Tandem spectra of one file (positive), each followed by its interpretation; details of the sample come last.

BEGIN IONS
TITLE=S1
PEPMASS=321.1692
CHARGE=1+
321.1687 999 precursor
289.1425 364 C17H21O4+ (CH4O lost)
271.1324 59 C17H19O3+ (CH6O2 lost)
265.1056 102 C14H17O5+ (C4H8 lost)
261.1472 346 C16H21O3+ (C2H4O2 lost)
247.1312 89 C15H19O3+ (C3H6O2 lost)
247.0966 57
233.0799 304 C13H13O4+ (C5H12O lost)
229.1214 290 C15H17O2+ (C3H8O3 lost)
205.0854 68 C12H13O3+ (C6H12O2 lost)
END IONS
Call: Likely formula C18H24O5 ([M+H]+, ion C18H25O5+). It comes off at 8.8 min.

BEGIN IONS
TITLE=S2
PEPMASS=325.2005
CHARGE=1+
325.2003 97 precursor
294.1772 90
293.1740 999 C17H25O4+ (CH4O lost)
266.1825 61
265.1791 728 C16H25O3+ (C2H4O2 lost)
237.1115 115 C13H17O4+ (C5H12O lost)
209.1167 43 C12H17O3+ (C6H12O2 lost)
199.1324 75 C11H19O3+ (C7H10O2 lost)
167.1062 93 C10H15O2+ (C8H14O3 lost)
END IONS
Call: Likely formula C18H28O5 ([M+H]+, ion C18H29O5+). It comes off at 8.4 min.

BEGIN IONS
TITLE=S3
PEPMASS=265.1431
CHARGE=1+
265.1417 999 precursor
247.1309 473
237.1275 255
233.1520 219
233.1161 530 C14H17O3+ (CH4O lost)
233.0803 210
209.1162 297 C12H17O3+ (C3H4O lost)
205.1212 380 C13H17O2+ (C2H4O2 lost)
205.0849 215 C12H13O3+ (C3H8O lost)
191.1058 178 C12H15O2+ (C3H6O2 lost)
END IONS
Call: Composition C15H21O4+; not identified further. It comes off at 8.6 min.

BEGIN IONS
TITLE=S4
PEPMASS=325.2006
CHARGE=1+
293.1739 311 C17H25O4+ (CH4O lost)
279.1944 292 C17H27O3+ (CH2O2 lost)
269.1373 539 C14H21O5+ (C4H8 lost)
239.1268 283 C13H19O4+ (C5H10O lost)
237.1110 389 C13H17O4+ (C5H12O lost)
223.1319 311 C13H19O3+ (C5H10O2 lost)
193.0851 313 C11H13O3+ (C7H16O2 lost)
183.0645 285 C9H11O4+ (C9H18O lost)
167.0696 999 C9H11O3+ (C9H18O2 lost)
153.0540 734 C8H9O3+ (C10H20O2 lost)
END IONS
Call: Composition C18H29O5+; not identified further. It comes off at 8.8 min.

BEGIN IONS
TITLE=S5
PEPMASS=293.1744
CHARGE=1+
293.1743 284 precursor
265.1790 999 C16H25O3+ (CO lost)
237.1114 97 C13H17O4+ (C4H8 lost)
209.1166 117 C12H17O3+ (C5H8O lost)
181.0489 24
167.1062 229 C10H15O2+ (C7H10O2 lost)
139.1112 27
END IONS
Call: Composition C17H25O4+; not identified further. It comes off at 8.4 min.

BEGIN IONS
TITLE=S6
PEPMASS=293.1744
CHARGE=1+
293.1745 895 precursor
275.1631 999 C17H23O3+ (H2O lost)
265.1779 47 C16H25O3+ (CO lost)
265.1217 44
261.1476 90 C16H21O3+ (CH4O lost)
247.1679 144 C16H23O2+ (CH2O2 lost)
237.1101 96
233.1518 86 C15H21O2+ (C2H4O2 lost)
233.1138 45
219.1006 69 C13H15O3+ (C4H10O lost)
END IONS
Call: Composition C17H25O4+; not identified further. It comes off at 8.9 min.

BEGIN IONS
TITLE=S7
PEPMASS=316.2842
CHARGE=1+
316.2837 999 precursor
257.2661 14
256.2626 112 C16H34NO+ (C2H4O2 lost)
134.0806 250 C5H12NO3+ (C13H26 lost)
116.0701 19 C5H10NO2+
106.0857 108 C4H12NO2+
88.0752 28 C4H10NO+
85.1007 17 C6H13+
74.0596 48 C3H8NO+
71.0851 20 C5H11+
END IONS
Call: Likely formula C18H37NO3 ([M+H]+, ion C18H38NO3+). It comes off at 8.4 min.

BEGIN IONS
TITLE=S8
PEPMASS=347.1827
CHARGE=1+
347.1819 999 precursor
329.1727 7
315.1562 21 C17H24NaO4+ (CH4O lost)
303.1919 167 C17H28NaO3+ (CO2 lost)
291.1200 11 C14H20NaO5+ (C4H8 lost)
287.1623 16 C18H23O3+ (H5NaO2 lost)
287.1250 8 C15H20NaO4+ (C3H8O lost)
273.1469 10 C17H21O3+ (CH7NaO2 lost)
269.1535 8 C18H21O2+ (H7NaO3 lost)
255.1367 9 C17H19O2+ (CH9NaO3 lost)
END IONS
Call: Likely formula C18H28O5 ([M+Na]+, ion C18H28NaO5+). It comes off at 8.8 min.

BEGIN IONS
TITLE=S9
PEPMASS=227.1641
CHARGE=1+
227.1635 999 precursor
195.1375 206 C12H19O2+ (CH4O lost)
171.1011 185 C9H15O3+ (C4H8 lost)
169.1219 61 C10H17O2+ (C3H6O lost)
167.1427 63 C11H19O+ (C2H4O2 lost)
153.0905 28 C9H13O2+ (C4H10O lost)
151.1477 75 C11H19+ (C2H4O3 lost)
149.1321 62 C11H17+ (C2H6O3 lost)
139.0750 109 C8H11O2+ (C5H12O lost)
109.1007 77 C8H13+ (C5H10O3 lost)
END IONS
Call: Composition C13H23O3+; not identified further. It comes off at 8.7 min.

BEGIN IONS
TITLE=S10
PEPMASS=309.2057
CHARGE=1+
309.2057 619 precursor
291.1951 999 C18H27O3+ (H2O lost)
291.1591 323
273.1479 215
253.1428 824 C14H21O4+ (C4H8 lost)
235.1323 487 C14H19O3+ (C4H10O lost)
221.1166 361 C13H17O3+ (C5H12O lost)
193.1218 253 C12H17O2+ (C6H12O2 lost)
179.1062 153 C11H15O2+ (C7H14O2 lost)
57.0695 331 C4H9+
END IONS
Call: Composition C18H29O4+; not identified further. It comes off at 8.8 min.

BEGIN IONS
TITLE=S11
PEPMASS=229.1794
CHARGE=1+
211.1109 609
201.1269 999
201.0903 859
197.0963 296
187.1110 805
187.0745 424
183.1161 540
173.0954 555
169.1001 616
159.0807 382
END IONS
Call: No confident match or formula. It comes off at 8.5 min.

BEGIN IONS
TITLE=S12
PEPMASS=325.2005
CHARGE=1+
293.1744 571 C17H25O4+ (CH4O lost)
279.1943 252 C17H27O3+ (CH2O2 lost)
275.1632 999 C17H23O3+ (CH6O2 lost)
265.1786 248 C16H25O3+ (C2H4O2 lost)
251.1239 170
247.1678 194 C16H23O2+ (C2H6O3 lost)
237.1102 235
213.0748 151 C10H13O5+ (C8H16 lost)
191.1060 225 C12H15O2+ (C6H14O3 lost)
149.0955 244 C10H13O+ (C8H16O4 lost)
END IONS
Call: Likely formula C18H28O5 ([M+H]+, ion C18H29O5+). It comes off at 9.0 min.

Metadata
Source given for the study: environmental samples
MS platform: LTQ Orbitrap Elite
Material: seawater or river water
Setting: pier ocean water
Extract: PPL solid-phase extraction
Latitude and longitude as deposited: 32.87 N, 117.26 W
Method: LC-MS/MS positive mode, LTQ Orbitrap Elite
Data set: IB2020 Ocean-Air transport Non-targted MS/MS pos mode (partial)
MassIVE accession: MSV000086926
